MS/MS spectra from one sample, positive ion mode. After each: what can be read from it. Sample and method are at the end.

{"spectrumId": 1, "pepmass": 305.2469, "chargeState": "1+", "peakList": [[259.2432, 100, "C19H31+ (loss of CH2O2)"], [135.1163, 85, "C10H15+ (loss of C10H18O2)"], [109.0998, 54], [149.1302, 53], [260.2469, 53], [203.1792, 46, "C15H23+ (loss of C5H10O2)"], [107.0863, 44, "C8H11+ (loss of C12H22O2)"], [121.1008, 42, "C9H13+ (loss of C11H20O2)"], [161.1308, 37], [163.1480, 36, "C12H19+ (loss of C8H14O2)"], [189.1628, 35, "C14H21+ (loss of C6H12O2)"], [133.0997, 34], [119.0831, 34], [105.0689, 30, "C8H9+"], [305.2451, 30, "precursor"], [95.0851, 28, "C7H11+"], [177.1627, 27, "C13H21+ (loss of C7H12O2)"], [175.1474, 26, "C13H19+ (loss of C7H14O2)"], [125.1296, 21], [227.1790, 21, "C17H23+ (loss of C3H10O2)"], [178.1656, 19], [209.1552, 19, "C13H21O2+ (loss of C7H12)"], [164.1526, 18], [287.2394, 16, "C20H31O+ (loss of H2O)"], [159.1136, 15], [147.1153, 15], [266.1334, 15], [235.1505, 15], [201.1615, 14], [114.0921, 13], [150.1354, 12], [269.2275, 12, "C20H29+ (loss of 2 H2O)"], [185.1246, 12], [202.1717, 12, "C15H22+•"], [200.1500, 11], [190.1590, 11]]}
-> Ion formula C20H33O2+; adduct and structure open. Estimated probability 1.00. Retention 7.4 min.

{"spectrumId": 2, "pepmass": 386.3412, "chargeState": "1+", "peakList": [[386.3422, 100, "precursor"], [304.2646, 16, "C20H34NO+ (loss of C6H10)"], [259.2413, 3, "C19H31+ (loss of C7H13NO)"], [305.2674, 2], [123.1140, 2], [149.1315, 2, "C11H17+"], [161.1317, 2, "C12H17+"], [109.0994, 2], [261.2571, 1, "C19H33+ (loss of C7H11NO)"], [121.1001, 1, "C9H13+"], [203.1807, 1, "C15H23+ (loss of C11H21NO)"], [95.0855, 1, "C7H11+"], [287.2388, 1, "C20H31O+ (loss of C6H13N)"], [189.1569, 1], [105.0681, 1], [173.1349, 1], [177.1608, 1], [175.1494, 1, "C13H19+"], [213.1647, 1, "C16H21+ (loss of C10H23NO)"], [168.1340, 1], [136.1148, 1], [154.1210, 1], [147.1130, 1], [135.1130, 1], [96.0778, 1], [260.2492, 1], [205.1937, 1, "C15H25+ (loss of C11H19NO)"]]}
-> Ion formula C26H44NO+; adduct and structure open. Estimated probability 0.91. Retention 8.3 min.
Ranked candidates for C26H43NO [M+H]+: 0.20 C=C1CCC2C(CC)(CCC3C(C)(C(=O)NC4CCCCC4)CCCC23C)C1; 0.06 C=CC1(C)CCC2C(CCC3C(C)(C(=O)NC4CCCCC4)CCCC23C)C1; 0.03 CC1CCC2C(CCC3C2CCC2(C)C(C(=O)NC4CCCCC4)CCC32)C1; 0.03 CC(C)CCCC(C)C1CCC2C3CNC4=CC(=O)CCC4(C)C3CCC12C; 0.68 none of these

{"spectrumId": 3, "pepmass": 663.4532, "chargeState": "1+", "peakList": [[495.2674, 100, "C30H40O4P+ (loss of C12H24)"], [551.3269, 64, "C34H48O4P+ (loss of C8H16)"], [496.2694, 31], [439.2023, 30, "C26H32O4P+"], [607.3936, 29, "C38H56O4P+ (loss of C4H8)"], [552.3302, 18], [608.3964, 10], [440.2091, 9], [383.1385, 8, "C22H24O4P+"], [663.4535, 7, "precursor"], [497.2782, 7, "C30H42O4P+ (loss of C12H22)"]]}
-> Level 2: Tris(2,4-di-tert-butylphenyl)phosphate | C42H63O4P | [M+H]+ | CC(C)(C)c1ccc(OP(=O)(Oc2ccc(C(C)(C)C)cc2C(C)(C)C)Oc2ccc(C(C)(C)C)cc2C(C)(C)C)c(C(C)(C)C)c1. Retention 10.3 min.

{"spectrumId": 4, "pepmass": 386.3407, "chargeState": "1+", "peakList": [[386.3412, 100, "precursor"], [304.2622, 27, "C20H34NO+ (loss of C6H10)"], [305.2657, 8], [105.0698, 3, "C8H9+"], [149.1306, 2], [123.1174, 1, "C9H15+"]]}
-> C26H44NO+; most likely C26H43NO as [M+H]+. No structure assigned. Estimated probability 0.90. Retention 8.2 min.
Ranked candidates for C26H43NO [M+H]+: 0.05 CC1CCC2C(CCC3C2CCC2(C)C(C(=O)NC4CCCCC4)CCC32)C1; 0.05 CCC1(C)CC=C2C(CCC3C(C)(C(=O)NC4CCCCC4)CCCC23C)C1 (in silico); 0.03 C=C1CCC2C(CC)(CCC3C(C)(C(=O)NC4CCCCC4)CCCC23C)C1; 0.87 none of these

{"spectrumId": 5, "pepmass": 318.2794, "chargeState": "1+", "peakList": [[219.1746, 100, "C15H23O+ (loss of C6H13N)"], [220.1801, 20], [197.1321, 9], [199.1479, 9], [253.2061, 9], [159.1108, 6], [155.0884, 6], [255.1741, 5], [244.1073, 5], [105.0674, 5], [113.0075, 5], [197.9548, 5], [271.2104, 5], [291.0941, 5], [221.1877, 5], [147.1198, 5], [183.1137, 5], [213.1563, 5], [171.0848, 5], [153.0495, 4], [182.0079, 4], [241.1921, 4], [148.0189, 4], [156.0602, 4], [254.1918, 4], [177.1267, 4, "C12H17O+ (loss of C9H19N)"]]}
-> Ion formula C21H36NO+; adduct and structure open. Estimated probability 0.97. Retention 5.3 min.

{"spectrumId": 6, "pepmass": 199.9650, "chargeState": "1+", "peakList": [[166.9851, 100, "C7H5NS2+•"], [165.9771, 49, "C7H4NS2+ (loss of H2S)"], [199.9642, 16, "precursor"], [168.9804, 11], [167.9834, 9], [122.0049, 4, "C6H4NS+ (loss of CH2S2)"], [123.0132, 4]]}
-> C7H6NS3+; most likely C7H5NS3 as [M+H]+. No structure assigned. Estimated probability 0.99. Retention 8.7 min.
Ranked candidates for C7H5NS3 [M+H]+: 0.32 2-(disulfanyl)-1,3-benzothiazole, SSc1nc2ccccc2s1; 0.68 none of these

{"spectrumId": 7, "pepmass": 340.3564, "chargeState": "1+", "peakList": [[340.3571, 100, "precursor"], [284.2928, 25, "C18H38NO+ (loss of C4H8)"], [256.2633, 19, "C16H34NO+ (loss of C6H12)"], [130.1590, 12, "C8H20N+"], [338.3438, 10], [228.2325, 8, "C14H30NO+ (loss of C8H16)"], [257.2689, 5], [285.2990, 4], [210.2221, 3, "C14H28N+ (loss of C8H18O)"], [169.9865, 3], [95.0856, 2, "C7H11+"], [229.2319, 2], [186.1856, 1, "C11H24NO+ (loss of C11H22)"], [256.2312, 1], [144.1367, 1], [132.1067, 1]]}
-> C22H46NO+; most likely C22H45NO as [M+H]+. No structure assigned. Estimated probability 0.92. Retention 8.8 min.

{"spectrumId": 8, "pepmass": 281.1130, "chargeState": "1+", "peakList": [[120.0811, 100, "C8H10N+ (loss of C5H7NO5)"], [131.0440, 25, "C4H7N2O3+ (loss of C9H10O2)"], [166.0881, 25], [235.1032, 19], [176.0620, 15], [279.1383, 13], [251.0364, 13], [213.0271, 12], [165.8916, 11], [147.0880, 10], [236.1036, 8], [233.1289, 6], [263.9007, 5]]}
-> C13H17N2O5+; most likely C13H16N2O5 as [M+H]+. No structure assigned. Estimated probability 0.95. Retention 1.1 min.
Ranked candidates for C13H16N2O5 [M+H]+: 0.14 H-phe-asp-oh, NC(Cc1ccccc1)C(=O)NC(CC(=O)O)C(=O)O; 0.12 Asp-Phe, NC(CC(=O)O)C(=O)NC(Cc1ccccc1)C(=O)O; 0.07 beta-aspartyl-phenylalanine, NC(CC(=O)NC(Cc1ccccc1)C(=O)O)C(=O)O; 0.67 none of these

{"spectrumId": 9, "pepmass": 338.3415, "chargeState": "1+", "peakList": [[256.2643, 100, "C16H34NO+ (loss of C6H10)"], [338.3407, 19, "precursor"], [257.2644, 19], [336.3267, 9], [336.2512, 7], [203.1782, 6], [116.0936, 5], [252.1875, 4]]}
-> C22H44NO+; most likely C22H43NO as [M+H]+. No structure assigned. Estimated probability 0.91. Retention 9.5 min.
Ranked candidates for C22H43NO [M+H]+: 0.18 N-cyclohexylhexadecanamide, CCCCCCCCCCCCCCCC(=O)NC1CCCCC1; 0.82 none of these

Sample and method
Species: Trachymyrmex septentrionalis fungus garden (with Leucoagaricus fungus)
MS platform: maXis
This injection: setting: North Carolina (colony collection site); health: healthy; material: fungus garden; method: UPLC C18 reversed phase, maXis Q-TOF, ESI positive; latitude and longitude as deposited: 34.92 N, 79.35 W; extract: dichloromethane-methanol 2:1
Data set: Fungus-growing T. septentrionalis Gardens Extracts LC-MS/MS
